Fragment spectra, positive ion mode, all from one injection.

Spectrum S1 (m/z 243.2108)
81.0699 : 80 = C6H9+;
95.0854 : 80 = C7H11+;
105.0699 : 37 = C8H9+;
109.1011 : 88 = C8H13+;
119.0853 : 41 = C9H11+;
131.0857 : 183 = C10H11+;
133.1014 : 77 = C10H13+;
145.1011 : 137 = C11H13+ (loss of C7H14);
147.1171 : 72 = C11H15+ (loss of C7H12);
159.1165 : 141 = C12H15+ (loss of C6H12);
161.1326 : 101 = C12H17+ (loss of C6H10);
173.1330 : 164 = C13H17+ (loss of C5H10);
187.1478 : 137 = C14H19+ (loss of C4H8);
243.2108 : 1000 = C18H27+ (precursor)
Call: Composition C18H27+; not identified further. Estimated probability 1.00. Retention time: 7.2 min.
Possible structures for C18H28O [M+H-H2O]+ (probability): CCC=CCC=CCC=CC=CC(O)CC=CCC (in silico), p=4%; CCC=CCC=CC=CC(O)CC=CCC=CCC (in silico), p=3%; CCC=CCC=CCC=CCC=CC=CC(O)CC (in silico), p=3%; something else, p=90%

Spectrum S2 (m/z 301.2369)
57.0340 : 677 = C3H5O+;
61.0288 : 139 = C2H5O2+;
69.0702 : 34;
75.0443 : 23;
83.0857 : 20;
97.1012 : 20;
117.0546 : 1000 = C5H9O3+;
301.2405 : 24 = C17H33O4+ (precursor)
Call: Ion C17H33O4+, likely [M+H]+ of C17H32O4; structure open. Estimated probability 0.94. Retention time: 6.8 min.
Possible structures for C17H32O4 [M+H]+ (probability): CCCCCCCCCCCC1OCC2OCC(O)C2O1, p=12%; CCCCCCCCCCCC1OCC(COC(C)=O)O1 (in silico), p=4%; something else, p=84%

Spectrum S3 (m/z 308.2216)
57.0703 : 534 = C4H9+;
67.0546 : 265 = C5H7+;
71.0857 : 382 = C5H11+;
81.0702 : 442 = C6H9+;
95.0854 : 521 = C7H11+;
99.0805 : 225 = C6H11O+;
107.0855 : 228 = C8H11+;
109.0650 : 478 = C7H9O+;
109.1011 : 287 = C8H13+;
164.1069 : 250 = C10H14NO+;
165.1276 : 1000 = C11H17O+;
166.1308 : 239;
192.1377 : 236 = C12H18NO+;
290.2131 : 346
Call: Ion formula probably C18H30NO3+. Estimated probability 0.76. Retention time: 7.0 min.

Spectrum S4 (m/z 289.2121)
83.0857 : 75 = C6H11+;
90.9768 : 76;
93.0701 : 63 = C7H9+;
100.1120 : 750 = C6H14N+;
107.0854 : 65 = C8H11+;
116.0709 : 60 = C5H10NO2+;
117.1389 : 134 = C6H17N2+;
143.1179 : 1000 = C7H15N2O+;
161.1287 : 109 = C7H17N2O2+;
203.0589 : 64;
203.1758 : 372 = C10H23N2O2+ (loss of C4H6O2);
229.1551 : 71 = C11H21N2O3+ (loss of C3H8O);
261.2216 : 123;
289.2164 : 344
Call: Ion C14H29N2O4+, likely [M+H]+ of C14H28N2O4; structure open. Estimated probability 0.97. Retention time: 6.1 min.
Possible structures for C14H28N2O4 [M+H]+ (probability): CC(C)OC(=O)NCCCCCCNC(=O)OC(C)C, p=19%; something else, p=81%

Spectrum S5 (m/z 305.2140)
55.0547 : 85 = C4H7+;
61.0111 : 72 = C2H5S+;
69.0702 : 221 = C5H9+;
81.0700 : 102 = C6H9+;
83.0857 : 220 = C6H11+;
84.9599 : 99;
93.0700 : 69 = C7H9+;
95.0856 : 112 = C7H11+;
97.1010 : 140 = C7H13+;
107.0856 : 38;
121.1013 : 39;
258.8811 : 91;
287.2033 : 1000 = C16H31O2S+ (loss of H2O);
288.2066 : 46
Call: Ion C16H33O3S+, likely [M+H]+ of C16H32O3S; structure open. Estimated probability 0.95. Retention time: 6.5 min.

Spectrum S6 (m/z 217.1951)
81.0700 : 156 = C6H9+;
91.0541 : 127 = C7H7+;
95.0855 : 205 = C7H11+;
105.0700 : 146 = C8H9+;
119.0856 : 208 = C9H11+ (loss of C7H14);
121.1011 : 181 = C9H13+ (loss of C7H12);
133.1012 : 371 = C10H13+ (loss of C6H12);
135.1167 : 157 = C10H15+ (loss of C6H10);
135.9263 : 125;
147.1168 : 272 = C11H15+ (loss of C5H10);
153.9368 : 181;
161.1328 : 277 = C12H17+ (loss of C4H8);
175.1476 : 128 = C13H19+ (loss of C3H6);
217.1953 : 1000 = C16H25+ (precursor)
Call: Composition C16H25+; not identified further. Estimated probability 1.00. Retention time: 6.9 min.

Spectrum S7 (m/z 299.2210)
57.0339 : 537 = C3H5O+;
67.0545 : 447 = C5H7+;
69.0702 : 554 = C5H9+;
71.0857 : 683 = C5H11+;
81.0700 : 676 = C6H9+;
83.0858 : 438 = C6H11+;
95.0856 : 945 = C7H11+;
97.1012 : 510 = C7H13+;
99.0804 : 880 = C6H11O+;
109.1013 : 794 = C8H13+;
123.1168 : 449 = C9H15+;
189.1637 : 441;
243.1960 : 590 = C14H27O3+ (loss of C3H4O);
299.2217 : 1000 = C17H31O4+ (precursor)
Call: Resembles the [M+H-H2O]+ spectrum of MG 14:0 (m/z 285.2424); the precursor differs by +O -H2. Ion formula C17H31O4+. Most simply CH2 oxidized to a carbonyl, position undetermined. The link is tentative. Retention time: 6.2 min.

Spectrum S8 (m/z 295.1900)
57.0704 : 382 = C4H9+;
83.0857 : 177 = C6H11+;
85.0285 : 987 = C4H5O2+;
95.0857 : 123 = C7H11+;
101.0233 : 444 = C4H5O3+;
133.1010 : 164 = C10H13+;
139.1118 : 275 = C9H15O+;
175.1118 : 331 = C12H15O+;
179.1058 : 127 = C11H15O2+;
193.1223 : 346 = C12H17O2+;
203.1068 : 134;
221.1172 : 1000 = C13H17O3+ (loss of C4H10O);
239.1282 : 238 = C13H19O4+ (loss of C4H8);
295.1897 : 225 = C17H27O4+ (precursor)
Call: Composition C17H27O4+; not identified further. Estimated probability 1.00. Retention time: 6.5 min.

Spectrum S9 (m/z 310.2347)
57.0703 : 84 = C4H9+;
67.0546 : 118 = C5H7+;
69.0704 : 128 = C5H9+;
81.0701 : 173 = C6H9+;
83.0859 : 118 = C6H11+;
93.0695 : 103 = C7H9+;
95.0856 : 88 = C7H11+;
97.1012 : 93 = C7H13+;
121.1009 : 90 = C9H13+;
149.1316 : 72 = C11H17+;
156.0768 : 75;
246.9259 : 78;
292.1994 : 111;
310.2349 : 1000 = C16H33NNaO3+ (precursor)
Call: [M+Na]+ of C16H33NO3: Lauryl diethanolamide, CCCCCCCCCCCC(=O)N(CCO)CCO, or an isomer much like it. Likely class: Fatty Acyls. This ion alone may not settle the call. Estimated probability 0.92. Retention time: 6.5 min.

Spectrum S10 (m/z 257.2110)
57.0340 : 268 = C3H5O+;
57.0703 : 711 = C4H9+;
67.0546 : 115 = C5H7+;
71.0858 : 422 = C5H11+;
81.0700 : 148 = C6H9+;
83.0856 : 148 = C6H11+;
85.1013 : 268 = C6H13+;
89.0597 : 91;
95.0855 : 430 = C7H11+;
103.0753 : 85 = C5H11O2+;
109.1012 : 296 = C8H13+;
183.1743 : 142 = C12H23O+ (loss of C3H6O2);
201.1848 : 155 = C12H25O2+ (loss of C3H4O);
257.2109 : 1000 = C15H29O3+ (precursor)
Call: Composition C15H29O3+; not identified further. Likely class: Glycerolipids. Estimated probability 1.00. Retention time: 7.0 min.

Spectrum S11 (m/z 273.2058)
67.0546 : 121 = C5H7+;
69.0703 : 119 = C5H9+;
81.0700 : 413 = C6H9+;
83.0856 : 324 = C6H11+;
93.0698 : 194 = C7H9+;
95.0856 : 281 = C7H11+;
97.0647 : 192 = C6H9O+;
97.1012 : 204 = C7H13+;
103.0388 : 94;
107.0855 : 326 = C8H11+;
121.1010 : 370 = C9H13+;
163.1483 : 1000 = C12H19+;
181.1584 : 303 = C12H21O+ (loss of C3H8O3);
255.1956 : 86 = C15H27O3+ (loss of H2O)
Call: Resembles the [M+H]+ spectrum of 12-Hydroxy lauric acid (O=C(O)CCCCCCCCCCCO, m/z 217.1798); the precursor differs by +C3H4O. Ion C15H29O4+, neutral C15H28O4. The scaffold is a hypothesis. Retention time: 6.7 min.

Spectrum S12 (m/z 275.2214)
57.0704 : 1000 = C4H9+;
67.0546 : 179 = C5H7+;
71.0858 : 677 = C5H11+;
81.0700 : 284 = C6H9+;
83.0856 : 245 = C6H11+;
85.1012 : 546 = C6H13+;
95.0855 : 790 = C7H11+;
97.1012 : 99 = C7H13+;
109.1012 : 521 = C8H13+;
120.0809 : 107;
123.1170 : 113 = C9H15+;
183.1742 : 421 = C12H23O+ (loss of C3H8O3);
201.1850 : 135 = C12H25O2+ (loss of C3H6O2);
257.2109 : 690 = C15H29O3+ (loss of H2O)
Call: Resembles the [M+H]+ spectrum of MG 14:0 (m/z 303.2530); the precursor differs by -C2H4. That gives C15H30O4 ([M+H]+). Reads as C2H4 fewer (chain two carbons shorter). Retention time: 7.0 min.

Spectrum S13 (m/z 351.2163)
57.0340 : 215 = C3H5O+;
57.0704 : 166 = C4H9+;
85.0285 : 785 = C4H5O2+;
101.0231 : 77 = C4H5O3+;
133.1011 : 102 = C10H13+;
152.0709 : 117;
157.0495 : 80 = C7H9O4+;
161.0960 : 97 = C11H13O+;
165.0549 : 75 = C9H9O3+;
175.1118 : 390 = C12H15O+;
193.1218 : 137 = C12H17O2+;
203.1068 : 122 = C13H15O2+;
221.1174 : 648 = C13H17O3+;
351.2165 : 1000 = C20H31O5+ (precursor)
Call: Composition C20H31O5+; not identified further. Estimated probability 0.99. Retention time: 6.1 min.

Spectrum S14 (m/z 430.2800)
68.0498 : 22;
70.0656 : 45 = C4H8N+;
96.0444 : 27;
98.0602 : 21;
113.0597 : 91 = C6H9O2+;
126.0548 : 159 = C6H8NO2+;
128.0703 : 23;
130.0862 : 50 = C6H12NO2+;
137.0457 : 206;
138.0549 : 1000 = C7H8NO2+;
144.0656 : 154 = C6H10NO3+;
168.0652 : 231 = C8H10NO3+;
186.0759 : 143 = C8H12NO4+;
413.2551 : 91 = C22H37O7+ (loss of NH3)
Call: Composition C22H40NO7+; not identified further. Estimated probability 0.99. Retention time: 6.0 min.
Possible structures for C22H41NO8 [M+H-H2O]+ (probability): CCCCCCCCCCCC(O)CC(=O)OC1C(O)C(CO)OC(O)C1NC(C)=O, p=9%; something else, p=91%

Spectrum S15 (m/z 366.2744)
95.0602 : 30;
110.0713 : 1000 = C5H8N3+;
111.0748 : 22;
156.0769 : 754 = C6H10N3O2+;
207.1123 : 23;
320.2699 : 46 = C19H34N3O+ (loss of CH2O2);
348.2630 : 21;
366.2753 : 240 = C20H36N3O3+ (precursor)
Call: Ion C20H36N3O3+, likely [M+H]+ of C20H35N3O3; structure open. Likely class: Carboxylic acids and derivatives. Estimated probability 1.00. Retention time: 6.0 min.
Possible structures for C20H35N3O3 [M+H]+ (probability): C14:0 N-Acyl Histidine, CCCCCCCCCCCCCC(=O)NC(Cc1cnc[nH]1)C(=O)O, p=14%; something else, p=86%

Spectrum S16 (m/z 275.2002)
67.0546 : 169 = C5H7+;
79.0544 : 145 = C6H7+;
81.0701 : 186 = C6H9+;
91.0543 : 160 = C7H7+;
93.0699 : 138 = C7H9+;
95.0855 : 163 = C7H11+;
105.0699 : 292 = C8H9+;
107.0856 : 202 = C8H11+;
109.1012 : 177 = C8H13+;
119.0856 : 255 = C9H11+;
133.1012 : 335 = C10H13+;
147.1169 : 249 = C11H15+;
149.0962 : 372 = C10H13O+;
275.2004 : 1000 = C18H27O2+ (precursor)
Call: Composition C18H27O2+; not identified further. Estimated probability 1.00. Retention time: 7.1 min.

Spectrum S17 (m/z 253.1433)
71.0858 : 190 = C5H11+;
81.0336 : 21;
99.0804 : 136 = C6H11O+;
119.0492 : 52 = C8H7O+;
123.0440 : 58 = C7H7O2+;
137.0597 : 107 = C8H9O2+;
151.0754 : 68 = C9H11O2+;
179.1066 : 104 = C11H15O2+ (loss of C3H6O2);
207.1380 : 175 = C13H19O2+ (loss of CH2O2);
217.1227 : 32;
235.1329 : 1000 = C14H19O3+ (loss of H2O);
236.1362 : 67;
253.1434 : 124 = C14H21O4+ (precursor)
Call: Ion C14H21O4+, likely [M+H]+ of C14H20O4; structure open. Estimated probability 0.97. Retention time: 6.0 min.

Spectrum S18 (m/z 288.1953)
57.0339 : 15 = C3H5O+;
88.0758 : 45 = C4H10NO+;
90.9767 : 48;
95.0855 : 13 = C7H11+;
106.0652 : 13 = C7H8N+;
106.0863 : 88 = C4H12NO2+;
148.1120 : 280 = C10H14N+;
216.1387 : 140 = C14H18NO+ (loss of C4H8O);
228.1383 : 51 = C15H18NO+ (loss of C3H8O);
242.1543 : 33 = C16H20NO+ (loss of C2H6O);
242.1897 : 63 = C17H24N+ (loss of CH2O2);
242.9073 : 43;
270.1849 : 144 = C18H24NO+ (loss of H2O);
288.1955 : 1000 = C18H26NO2+ (precursor)
Call: Composition C18H26NO2+; not identified further. Estimated probability 0.99. Retention time: 6.6 min.

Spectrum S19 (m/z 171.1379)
55.0547 : 325 = C4H7+;
69.0702 : 1000 = C5H9+;
72.0446 : 690;
83.0856 : 483 = C6H11+ (loss of C4H8O2);
88.9527 : 302;
89.0709 : 991;
93.0700 : 187 = C7H9+ (loss of C3H10O2);
95.0855 : 162 = C7H11+ (loss of C3H8O2);
97.0649 : 211 = C6H9O+ (loss of C4H10O);
107.0855 : 229 = C8H11+ (loss of C2H8O2);
135.1168 : 469 = C10H15+ (loss of 2 H2O);
148.9769 : 287;
149.0120 : 166;
153.1275 : 322 = C10H17O+ (loss of H2O)
Call: Ion C10H19O2+, likely [M+H]+ of C10H18O2; structure open. Estimated probability 0.90. Retention time: 7.2 min.

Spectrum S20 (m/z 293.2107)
69.0703 : 55 = C5H9+;
81.0701 : 91 = C6H9+;
83.0858 : 93 = C6H11+;
95.0857 : 61 = C7H11+;
109.0646 : 82 = C7H9O+;
109.1010 : 47 = C8H13+;
111.0805 : 64 = C7H11O+;
121.1012 : 58 = C9H13+;
123.0804 : 332 = C8H11O+;
177.1278 : 59 = C12H17O+;
179.1429 : 74 = C12H19O+;
237.1487 : 312 = C14H21O3+ (loss of C4H8);
275.2006 : 92 = C18H27O2+ (loss of H2O);
293.2102 : 1000 = C18H29O3+ (precursor)
Call: Composition C18H29O3+; not identified further. Estimated probability 1.00. Retention time: 6.7 min.

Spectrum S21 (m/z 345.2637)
69.0702 : 584 = C5H9+;
81.0701 : 388 = C6H9+;
83.0857 : 518 = C6H11+;
95.0855 : 776 = C7H11+;
97.1013 : 567 = C7H13+;
99.0804 : 323 = C6H11O+;
109.1012 : 475 = C8H13+;
111.1170 : 363 = C8H15+;
123.1168 : 373 = C9H15+;
136.0754 : 451;
217.1947 : 261 = C16H25+;
235.2064 : 258 = C16H27O+;
271.2265 : 1000 = C16H31O3+ (loss of C3H6O2);
327.2539 : 772 = C19H35O4+ (loss of H2O)
Call: Ion C19H37O5+, likely [M+H]+ of C19H36O5; structure open. Estimated probability 0.95. Retention time: 6.9 min.

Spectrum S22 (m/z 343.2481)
57.0703 : 120 = C4H9+;
67.0545 : 128 = C5H7+;
71.0858 : 134 = C5H11+;
81.0700 : 168 = C6H9+;
93.0698 : 114 = C7H9+;
95.0491 : 1000 = C6H7O+;
95.0855 : 151 = C7H11+;
97.0648 : 104 = C6H9O+;
135.0803 : 104 = C9H11O+;
141.1274 : 142 = C9H17O+;
215.1798 : 118 = C16H23+;
233.1901 : 142 = C16H25O+;
251.2004 : 627 = C16H27O2+ (loss of C3H8O3);
343.2478 : 302 = C19H35O5+ (precursor)
Call: Composition C19H35O5+; not identified further. Estimated probability 0.99. Retention time: 6.3 min.

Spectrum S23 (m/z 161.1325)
67.0547 : 69 = C5H7+ (loss of C7H10);
78.9308 : 64;
79.0543 : 68 = C6H7+ (loss of C6H10);
81.0700 : 92 = C6H9+ (loss of C6H8);
91.0542 : 230 = C7H7+ (loss of C5H10);
93.0700 : 95 = C7H9+ (loss of C5H8);
95.0855 : 47 = C7H11+ (loss of C5H6);
100.0757 : 48;
105.0699 : 380 = C8H9+ (loss of C4H8);
119.0856 : 569 = C9H11+ (loss of C3H6);
119.9569 : 135;
133.1011 : 513 = C10H13+ (loss of C2H4);
137.9678 : 59;
161.1325 : 1000 = C12H17+ (precursor)
Call: Composition C12H17+; not identified further. Estimated probability 0.99. Retention time: 7.3 min.

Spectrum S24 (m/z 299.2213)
55.0547 : 58 = C4H7+;
67.0546 : 186 = C5H7+;
69.0702 : 49 = C5H9+;
81.0700 : 254 = C6H9+;
83.0857 : 313 = C6H11+;
95.0855 : 1000 = C7H11+;
97.1012 : 96 = C7H13+;
103.0390 : 48 = C4H7O3+;
109.1012 : 757 = C8H13+;
117.0546 : 60 = C5H9O3+;
123.1168 : 110 = C9H15+;
165.1638 : 202 = C12H21+;
183.1744 : 202 = C12H23O+;
299.2216 : 35 = C17H31O4+ (precursor)
Call: Composition C17H31O4+; not identified further. Estimated probability 0.99. Retention time: 6.7 min.

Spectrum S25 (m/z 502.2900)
70.0654 : 149;
89.0597 : 45;
120.9661 : 176;
133.8467 : 41;
145.9978 : 49 = C2H6NNaO3P+;
195.0030 : 72 = C3H9NaO6P+;
263.1378 : 50;
316.3667 : 39;
339.2894 : 254 = C21H39O3+;
441.2365 : 184 = C21H39NaO6P+ (loss of C2H7NO);
459.2482 : 1000 = C21H41NaO7P+ (loss of C2H5N);
460.2515 : 70;
497.0702 : 38;
502.2914 : 154 = C23H46NNaO7P+ (precursor)
Call: Level 3: C23H46NO7P | [M+Na]+ | LPE 18:1 or isomer. Compound class: lysophosphatidylethanolamine. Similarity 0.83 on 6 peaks. Retention time: 7.1 min.

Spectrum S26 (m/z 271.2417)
81.0700 : 64 = C6H9+;
95.0855 : 114 = C7H11+;
107.0856 : 126 = C8H11+;
109.1012 : 180 = C8H13+;
121.1012 : 82 = C9H13+;
123.1168 : 78 = C9H15+;
133.1013 : 61 = C10H13+;
147.1168 : 129 = C11H15+;
159.1168 : 56 = C12H15+;
161.1325 : 95 = C12H17+;
163.1483 : 80 = C12H19+;
201.1637 : 157 = C15H21+ (loss of C5H10);
215.1797 : 133 = C16H23+ (loss of C4H8);
271.2419 : 1000 = C20H31+ (precursor)
Call: Composition C20H31+; not identified further. Estimated probability 1.00. Retention time: 7.2 min.

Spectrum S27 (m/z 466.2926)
60.0812 : 48 = C3H10N+;
86.0966 : 209 = C5H12N+;
104.1070 : 951 = C5H14NO+;
124.9997 : 79 = C2H6O4P+;
184.0733 : 1000 = C5H15NO4P+;
283.2268 : 43 = C17H31O3+;
448.2837 : 42 = C22H43NO6P+ (loss of H2O);
466.2932 : 125 = C22H45NO7P+ (precursor)
Call: lysophosphatidylcholine; LPC 14:1; C22H44NO7P; [M+H]+. The chain is known only by its carbons and double bonds. Retention time: 6.1 min.

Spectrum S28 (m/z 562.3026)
72.0810 : 333 = C4H10N+;
86.0965 : 533 = C5H12N+;
136.0757 : 907 = C8H10NO+;
159.0919 : 1000 = C10H11N2+;
185.1645 : 472 = C10H21N2O+;
191.0816 : 286 = C10H11N2O2+;
213.1599 : 249 = C11H21N2O2+;
241.1339 : 233 = C15H17N2O+;
258.1599 : 314 = C15H20N3O+;
272.1750 : 358 = C16H22N3O+;
286.1543 : 282 = C16H20N3O2+;
300.1710 : 345 = C17H22N3O2+;
350.1514 : 499;
399.2390 : 224 = C22H31N4O3+
Call: Ion C31H40N5O5+, likely [M+H]+ of C31H39N5O5; structure open. Likely class: Carboxylic acids and derivatives. Estimated probability 0.99. Retention time: 6.3 min.

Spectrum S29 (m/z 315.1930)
57.0339 : 60 = C3H5O+;
57.0704 : 31 = C4H9+;
69.0702 : 55 = C5H9+;
71.0859 : 24 = C5H11+;
83.0856 : 46 = C6H11+;
88.0756 : 38;
95.0855 : 39 = C7H11+;
97.0649 : 33 = C6H9O+;
97.1012 : 43 = C7H13+;
106.0864 : 55;
109.0650 : 31 = C7H9O+;
109.1013 : 15 = C8H13+;
117.0549 : 114 = C5H9O3+;
315.1934 : 1000 = C18H28NaO3+ (precursor)
Call: Composition C18H28NaO3+; not identified further. This ion alone may not settle the call. Estimated probability 0.97. Retention time: 7.1 min.

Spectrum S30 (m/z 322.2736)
55.0546 : 174 = C4H7+;
57.0703 : 169 = C4H9+;
69.0702 : 341 = C5H9+;
81.0699 : 320 = C6H9+;
83.0857 : 375 = C6H11+;
95.0854 : 263 = C7H11+;
97.1011 : 283 = C7H13+;
109.1012 : 243 = C8H13+;
111.1168 : 173 = C8H15+;
121.1015 : 163 = C9H13+;
179.1433 : 161 = C12H19O+;
220.1694 : 176 = C14H22NO+;
280.2628 : 1000 = C18H34NO+ (loss of C2H2O);
322.2741 : 509 = C20H36NO2+ (precursor)
Call: Composition C20H36NO2+; not identified further. Estimated probability 1.00. Retention time: 7.2 min.

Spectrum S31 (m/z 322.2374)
81.0700 : 147 = C6H9+;
94.0651 : 33 = C6H8N+;
105.0698 : 28;
107.0853 : 38 = C8H11+;
121.1012 : 29 = C9H13+;
192.1372 : 28;
222.1478 : 30;
248.1646 : 90 = C15H22NO2+ (loss of C4H10O);
272.2017 : 144 = C18H26NO+ (loss of CH6O2);
290.2110 : 694 = C18H28NO2+ (loss of CH4O);
291.2146 : 33;
303.2317 : 128;
304.2282 : 41 = C19H30NO2+ (loss of H2O);
322.2372 : 1000 = C19H32NO3+ (precursor)
Call: Ion formula probably C19H32NO3+. Estimated probability 0.76. Retention time: 6.5 min.

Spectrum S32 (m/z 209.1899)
69.0702 : 386 = C5H9+;
81.0700 : 208 = C6H9+;
83.0856 : 293 = C6H11+;
84.9598 : 189;
95.0855 : 415 = C7H11+;
97.1012 : 169 = C7H13+;
107.0855 : 201 = C8H11+;
109.1012 : 316 = C8H13+;
121.1012 : 282 = C9H13+ (loss of C5H12O);
125.0961 : 182 = C8H13O+ (loss of C6H12);
135.1168 : 397 = C10H15+ (loss of C4H10O);
153.1275 : 157 = C10H17O+ (loss of C4H8);
191.1794 : 370 = C14H23+ (loss of H2O);
209.1900 : 1000 = C14H25O+ (precursor)
Call: Composition C14H25O+; not identified further. Likely class: Fatty Acyls. Estimated probability 1.00. Retention time: 6.4 min.

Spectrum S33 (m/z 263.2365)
67.0546 : 269 = C5H7+;
70.0653 : 176;
81.0700 : 679 = C6H9+;
93.0698 : 202 = C7H9+;
95.0855 : 650 = C7H11+;
107.0853 : 203 = C8H11+;
109.1012 : 535 = C8H13+;
121.1014 : 237 = C9H13+;
123.1166 : 258 = C9H15+;
133.1012 : 180 = C10H13+;
135.1166 : 196 = C10H15+;
147.1169 : 187 = C11H15+;
245.2261 : 516 = C18H29+ (loss of H2O);
263.2365 : 1000 = C18H31O+ (precursor)
Call: [M+H]+, C18H30O, CC(C)(C)c1cc(C(C)(C)C)c(O)c(C(C)(C)C)c1, 2,4,6-Tri-tert-butylphenol [level 2]. Retention time: 6.2 min.

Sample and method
Organism: Escherichia coli
Mass spectrometer: Q Exactive
Preparation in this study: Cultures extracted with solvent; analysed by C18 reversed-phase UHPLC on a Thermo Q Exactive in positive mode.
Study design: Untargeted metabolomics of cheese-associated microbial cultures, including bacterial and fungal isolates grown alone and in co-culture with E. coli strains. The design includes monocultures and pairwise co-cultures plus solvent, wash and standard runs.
Method: C18 RP-UHPLC positive, Q Exactive
Study: cheese cultures - Jan 2018
Tags: cheese, bacteria, fungi, untargeted
